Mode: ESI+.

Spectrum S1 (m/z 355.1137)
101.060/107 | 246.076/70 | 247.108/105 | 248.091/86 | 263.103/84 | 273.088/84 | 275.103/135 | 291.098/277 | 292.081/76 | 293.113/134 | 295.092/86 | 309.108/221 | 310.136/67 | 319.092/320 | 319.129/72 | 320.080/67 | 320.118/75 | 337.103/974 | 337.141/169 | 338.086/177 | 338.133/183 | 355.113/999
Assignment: Ion C15H19N2O8+, likely [M+H]+ of C15H18N2O8; structure open. Estimated probability 0.87. Observed at 1.0 min.
Annotated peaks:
- 101.060 C5H9O2+
- 246.076 C13H12NO4+
- 247.108 C13H15N2O3+
- 248.091 C13H14NO4+
- 263.103 C13H15N2O4+ (loss of C2H4O4)
- 273.088 C14H13N2O4+ (loss of CH6O4)
- 275.103 C14H15N2O4+ (loss of CH4O4)
- 291.098 C14H15N2O5+ (loss of CH2O2 + H2O)
- 292.081 C14H14NO6+ (loss of CH5NO2)
- 293.113 C14H17N2O5+ (loss of CH2O3)
- 295.092 C13H15N2O6+ (loss of C2H4O2)
- 309.108 C14H17N2O6+ (loss of CH2O2)
- 319.092 C15H15N2O6+ (loss of 2 H2O)
- 337.103 C15H17N2O7+ (loss of H2O)
- 355.113 precursor

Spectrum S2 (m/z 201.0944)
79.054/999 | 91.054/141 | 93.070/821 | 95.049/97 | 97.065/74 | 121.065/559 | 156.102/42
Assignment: Ion formula C10H17O2S+; adduct and structure open. Estimated probability 0.99. Observed at 1.7 min.
Annotated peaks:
- 79.054 C6H7+
- 91.054 C7H7+
- 93.070 C7H9+
- 95.049 C6H7O+
- 97.065 C6H9O+
- 121.065 C8H9O+ (loss of C2H8OS)

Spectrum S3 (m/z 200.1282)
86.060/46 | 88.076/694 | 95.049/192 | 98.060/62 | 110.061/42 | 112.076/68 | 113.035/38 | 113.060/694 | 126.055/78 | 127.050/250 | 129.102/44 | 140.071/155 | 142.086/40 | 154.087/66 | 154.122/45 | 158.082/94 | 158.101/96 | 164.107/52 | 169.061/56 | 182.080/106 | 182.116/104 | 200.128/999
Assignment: Ion formula C10H18NO3+; adduct and structure open. Estimated probability 1.00. Observed at 1.1 min.
Annotated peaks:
- 86.060 C4H8NO+
- 88.076 C4H10NO+
- 95.049 C6H7O+
- 98.060 C5H8NO+
- 110.061 C6H8NO+ (loss of C4H10O2)
- 112.076 C6H10NO+ (loss of C4H8O2)
- 113.060 C6H9O2+ (loss of C4H9NO)
- 126.055 C6H8NO2+ (loss of C4H10O)
- 140.071 C7H10NO2+ (loss of C3H8O)
- 142.086 C7H12NO2+ (loss of C3H6O)
- 154.087 C8H12NO2+ (loss of C2H6O)
- 154.122 C9H16NO+ (loss of CH2O2)
- 158.082 C7H12NO3+ (loss of C3H6)
- 164.107 C10H14NO+ (loss of 2 H2O)
- 200.128 precursor

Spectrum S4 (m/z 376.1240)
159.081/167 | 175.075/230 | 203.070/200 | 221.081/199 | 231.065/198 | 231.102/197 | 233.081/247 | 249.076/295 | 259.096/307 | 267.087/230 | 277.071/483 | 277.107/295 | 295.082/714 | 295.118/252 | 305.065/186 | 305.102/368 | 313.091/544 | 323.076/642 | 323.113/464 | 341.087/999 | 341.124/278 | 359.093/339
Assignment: Ion C15H22NO10+, likely [M+NH4]+ of C15H18O10; structure open. Estimated probability 0.98. Observed at 1.7 min.
Annotated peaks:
- 159.081 C11H11O+
- 175.075 C11H11O2+
- 203.070 C12H11O3+
- 221.081 C12H13O4+
- 231.065 C13H11O4+
- 231.102 C14H15O3+
- 233.081 C13H13O4+
- 249.076 C13H13O5+
- 267.087 C13H15O6+
- 277.071 C14H13O6+ (loss of CH9NO4)
- 295.082 C14H15O7+ (loss of CH7NO3)
- 305.065 C15H13O7+ (loss of H9NO3)
- 323.076 C15H15O8+ (loss of 2 H2O + NH3)
- 341.087 C15H17O9+ (loss of H2O + NH3)

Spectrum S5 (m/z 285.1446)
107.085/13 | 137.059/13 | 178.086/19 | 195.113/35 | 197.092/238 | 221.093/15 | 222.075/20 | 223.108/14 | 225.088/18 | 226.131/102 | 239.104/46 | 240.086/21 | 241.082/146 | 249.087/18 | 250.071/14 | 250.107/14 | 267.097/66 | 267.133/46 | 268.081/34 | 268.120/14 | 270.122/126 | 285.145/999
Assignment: Ion C13H21N2O5+, likely [M+H]+ of C13H20N2O5; structure open. Likely class: Carboxylic acids and derivatives. Estimated probability 0.83. Observed at 1.3 min.
Annotated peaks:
- 107.085 C8H11+
- 137.059 C8H9O2+
- 178.086 C10H12NO2+
- 195.113 C10H15N2O2+ (loss of C3H6O3)
- 197.092 C9H13N2O3+ (loss of C4H8O2)
- 221.093 C11H13N2O3+ (loss of C2H8O2)
- 223.108 C11H15N2O3+ (loss of C2H6O2)
- 225.088 C10H13N2O4+ (loss of C3H8O)
- 226.131 C11H18N2O3+•
- 240.086 C11H14NO5+ (loss of C2H7N)
- 241.082 C10H13N2O5+ (loss of C3H8)
- 250.107 C13H16NO4+ (loss of H2O + NH3)
- 267.133 C13H19N2O4+ (loss of H2O)
- 270.122 C12H18N2O5+•
- 285.145 precursor
Chance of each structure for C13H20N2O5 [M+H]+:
- Palythene, CC=CNC1=C(OC)C(=NCC(=O)O)CC(O)(CO)C1, p=0.46
- not listed, p=0.54

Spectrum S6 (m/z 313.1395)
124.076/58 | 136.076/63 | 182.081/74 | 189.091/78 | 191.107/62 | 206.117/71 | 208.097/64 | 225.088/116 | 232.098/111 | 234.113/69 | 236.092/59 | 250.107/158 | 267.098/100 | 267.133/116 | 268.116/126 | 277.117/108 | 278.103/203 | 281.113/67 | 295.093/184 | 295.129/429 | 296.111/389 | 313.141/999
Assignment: Ion formula C14H21N2O6+; adduct and structure open. Estimated probability 0.99. Observed at 2.1 min.
Annotated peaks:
- 124.076 C7H10NO+
- 136.076 C8H10NO+
- 182.081 C9H12NO3+
- 189.091 C12H13O2+
- 191.107 C12H15O2+
- 206.117 C12H16NO2+
- 208.097 C11H14NO3+
- 232.098 C13H14NO3+ (loss of CH7NO3)
- 234.113 C13H16NO3+ (loss of CH5NO3)
- 236.092 C12H14NO4+ (loss of C2H7NO2)
- 250.107 C13H16NO4+ (loss of CH5NO2)
- 267.098 C12H15N2O5+ (loss of C2H6O)
- 278.103 C14H16NO5+ (loss of H2O + NH3)
- 281.113 C13H17N2O5+ (loss of CH4O)
- 295.129 C14H19N2O5+ (loss of H2O)
- 313.141 precursor

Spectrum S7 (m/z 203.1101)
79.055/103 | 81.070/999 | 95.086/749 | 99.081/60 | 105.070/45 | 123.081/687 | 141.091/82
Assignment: Ion formula C10H19O2S+; adduct and structure open. Estimated probability 0.98. Observed at 2.1 min.
Annotated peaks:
- 79.055 C6H7+
- 81.070 C6H9+
- 95.086 C7H11+
- 99.081 C6H11O+
- 105.070 C8H9+ (loss of C2H10O2S)
- 123.081 C8H11O+ (loss of C2H8OS)
- 141.091 C8H13O2+ (loss of C2H6S)

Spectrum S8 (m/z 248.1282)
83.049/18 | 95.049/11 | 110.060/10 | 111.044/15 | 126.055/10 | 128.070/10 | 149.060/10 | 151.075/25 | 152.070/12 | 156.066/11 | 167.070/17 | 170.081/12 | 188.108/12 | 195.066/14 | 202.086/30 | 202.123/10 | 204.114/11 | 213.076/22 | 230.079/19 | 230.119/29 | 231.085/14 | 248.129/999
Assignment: Ion formula C14H18NO3+; adduct and structure open. Estimated probability 0.99. Observed at 1.0 min.
Annotated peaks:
- 83.049 C5H7O+
- 95.049 C6H7O+
- 110.060 C6H8NO+
- 111.044 C6H7O2+
- 126.055 C6H8NO2+
- 128.070 C6H10NO2+
- 149.060 C9H9O2+ (loss of C5H9NO)
- 151.075 C9H11O2+ (loss of C5H7NO)
- 152.070 C8H10NO2+ (loss of C6H8O)
- 156.066 C7H10NO3+ (loss of C7H8)
- 167.070 C9H11O3+ (loss of C5H7N)
- 170.081 C8H12NO3+ (loss of C6H6)
- 188.108 C12H14NO+ (loss of C2H4O2)
- 202.086 C12H12NO2+ (loss of C2H6O)
- 202.123 C13H16NO+ (loss of CH2O2)
- 204.114 C13H16O2+•
- 248.129 precursor

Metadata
Source given for the study: Ocean Environmental Samples
Mass spectrometer: Q Exactive
Sample metadata: method: Q Exactive
Project: 220420 EcoHABMBARI0421 EnvMetabOrbi
Keywords: Ocean
